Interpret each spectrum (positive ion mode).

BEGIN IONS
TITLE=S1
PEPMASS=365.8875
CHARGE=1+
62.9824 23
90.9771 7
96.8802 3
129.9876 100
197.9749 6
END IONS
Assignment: No annotation. It comes off at 750 s.

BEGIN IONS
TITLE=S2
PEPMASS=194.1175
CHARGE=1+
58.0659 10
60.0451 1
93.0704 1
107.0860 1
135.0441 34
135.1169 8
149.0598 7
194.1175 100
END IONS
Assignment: The ion is C11H16NO2+. Confidence 1.00. It comes off at 728 s.
Structure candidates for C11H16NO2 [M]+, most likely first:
  (4-carboxyphenyl)methyl-trimethylazanium, C[N+](C)(C)Cc1ccc(C(=O)O)cc1 (0.30)
  not listed (0.70)
Peaks:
  58.0659 C3H8N+ (C8H8O2 lost)
  135.0441 C8H7O2+ (C3H9N lost)
  135.1169 C10H15+ (CHNO2 lost)
  149.0598 C9H9O2+ (C2H7N lost)
  194.1175 C11H16NO2+ precursor

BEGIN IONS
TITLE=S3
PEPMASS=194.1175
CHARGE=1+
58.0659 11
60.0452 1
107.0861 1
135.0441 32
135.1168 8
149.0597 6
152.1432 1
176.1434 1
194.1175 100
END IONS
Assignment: The ion is C11H16NO2+. Confidence 1.00. It comes off at 759 s.
Structure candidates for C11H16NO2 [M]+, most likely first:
  (4-carboxyphenyl)methyl-trimethylazanium, C[N+](C)(C)Cc1ccc(C(=O)O)cc1 (0.30)
  not listed (0.70)
Peaks:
  58.0659 C3H8N+ (C8H8O2 lost)
  135.0441 C8H7O2+ (C3H9N lost)
  135.1168 C10H15+ (CHNO2 lost)
  149.0597 C9H9O2+ (C2H7N lost)
  194.1175 C11H16NO2+ precursor

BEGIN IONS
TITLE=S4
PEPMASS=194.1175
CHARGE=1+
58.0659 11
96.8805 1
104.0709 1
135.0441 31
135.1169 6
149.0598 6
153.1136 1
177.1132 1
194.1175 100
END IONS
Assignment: The ion is C11H16NO2+. Confidence 1.00. It comes off at 767 s.
Structure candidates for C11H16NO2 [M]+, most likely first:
  (4-carboxyphenyl)methyl-trimethylazanium, C[N+](C)(C)Cc1ccc(C(=O)O)cc1 (0.30)
  not listed (0.70)
Peaks:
  58.0659 C3H8N+ (C8H8O2 lost)
  135.0441 C8H7O2+ (C3H9N lost)
  135.1169 C10H15+ (CHNO2 lost)
  149.0598 C9H9O2+ (C2H7N lost)
  194.1175 C11H16NO2+ precursor

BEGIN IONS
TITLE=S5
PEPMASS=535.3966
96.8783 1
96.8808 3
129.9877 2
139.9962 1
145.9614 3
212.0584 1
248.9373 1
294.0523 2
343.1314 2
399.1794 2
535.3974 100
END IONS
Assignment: Unassigned. It comes off at 732 s.

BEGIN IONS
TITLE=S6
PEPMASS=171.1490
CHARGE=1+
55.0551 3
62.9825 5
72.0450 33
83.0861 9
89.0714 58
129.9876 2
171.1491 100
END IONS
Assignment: Ion C9H19N2O+, likely [M+H]+ of C9H18N2O; structure open. Confidence 0.90. It comes off at 714 s.
Structure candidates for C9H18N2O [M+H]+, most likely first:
  3-Cyclohexyl-1,1-dimethylurea, CN(C)C(=O)NC1CCCCC1 (0.28)
  not listed (0.72)
Peaks:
  55.0551 C4H7+ (C5H12N2O lost)
  72.0450 C3H6NO+ (C6H13N lost)
  83.0861 C6H11+ (C3H8N2O lost)
  89.0714 C3H9N2O+ (C6H10 lost)
  171.1491 C9H19N2O+ precursor

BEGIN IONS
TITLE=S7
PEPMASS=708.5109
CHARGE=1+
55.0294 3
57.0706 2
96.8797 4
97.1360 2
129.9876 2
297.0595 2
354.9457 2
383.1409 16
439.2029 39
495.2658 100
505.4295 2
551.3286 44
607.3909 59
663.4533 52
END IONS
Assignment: Not annotated. It comes off at 765 s.

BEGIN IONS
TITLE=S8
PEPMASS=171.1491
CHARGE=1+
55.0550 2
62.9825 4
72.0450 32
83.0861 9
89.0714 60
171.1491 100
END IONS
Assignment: Ion C9H19N2O+, likely [M+H]+ of C9H18N2O; structure open. Confidence 0.90. It comes off at 721 s.
Structure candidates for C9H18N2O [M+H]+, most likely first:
  3-Cyclohexyl-1,1-dimethylurea, CN(C)C(=O)NC1CCCCC1 (0.28)
  not listed (0.72)
Peaks:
  72.0450 C3H6NO+ (C6H13N lost)
  83.0861 C6H11+ (C3H8N2O lost)
  89.0714 C3H9N2O+ (C6H10 lost)
  171.1491 C9H19N2O+ precursor

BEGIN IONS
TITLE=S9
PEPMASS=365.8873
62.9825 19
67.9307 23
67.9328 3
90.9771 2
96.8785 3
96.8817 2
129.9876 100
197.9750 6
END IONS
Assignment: Not annotated. It comes off at 730 s.

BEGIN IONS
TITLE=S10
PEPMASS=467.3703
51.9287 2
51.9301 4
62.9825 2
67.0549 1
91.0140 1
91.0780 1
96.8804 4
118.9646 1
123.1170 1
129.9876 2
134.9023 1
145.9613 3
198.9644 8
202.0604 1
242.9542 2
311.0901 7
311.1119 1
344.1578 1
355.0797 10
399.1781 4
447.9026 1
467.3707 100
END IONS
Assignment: No annotation. It comes off at 743 s.

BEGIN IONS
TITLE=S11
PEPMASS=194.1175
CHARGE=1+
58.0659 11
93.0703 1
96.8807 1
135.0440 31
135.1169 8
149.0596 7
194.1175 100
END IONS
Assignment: The ion is C11H16NO2+. Confidence 1.00. It comes off at 734 s.
Structure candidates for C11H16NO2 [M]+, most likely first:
  (4-carboxyphenyl)methyl-trimethylazanium, C[N+](C)(C)Cc1ccc(C(=O)O)cc1 (0.30)
  not listed (0.70)
Peaks:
  58.0659 C3H8N+ (C8H8O2 lost)
  135.0440 C8H7O2+ (C3H9N lost)
  135.1169 C10H15+ (CHNO2 lost)
  149.0596 C9H9O2+ (C2H7N lost)
  194.1175 C11H16NO2+ precursor

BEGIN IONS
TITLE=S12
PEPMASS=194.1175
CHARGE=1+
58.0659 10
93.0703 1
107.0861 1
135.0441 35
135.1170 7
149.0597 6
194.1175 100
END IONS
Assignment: The ion is C11H16NO2+. Confidence 1.00. It comes off at 717 s.
Structure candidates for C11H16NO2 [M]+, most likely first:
  (4-carboxyphenyl)methyl-trimethylazanium, C[N+](C)(C)Cc1ccc(C(=O)O)cc1 (0.30)
  not listed (0.70)
Peaks:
  58.0659 C3H8N+ (C8H8O2 lost)
  135.0441 C8H7O2+ (C3H9N lost)
  135.1170 C10H15+ (CHNO2 lost)
  149.0597 C9H9O2+ (C2H7N lost)
  194.1175 C11H16NO2+ precursor

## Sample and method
Source given for the study: environmental samples
Method: laboratory 9
Extract: PPL solid-phase extraction
Material: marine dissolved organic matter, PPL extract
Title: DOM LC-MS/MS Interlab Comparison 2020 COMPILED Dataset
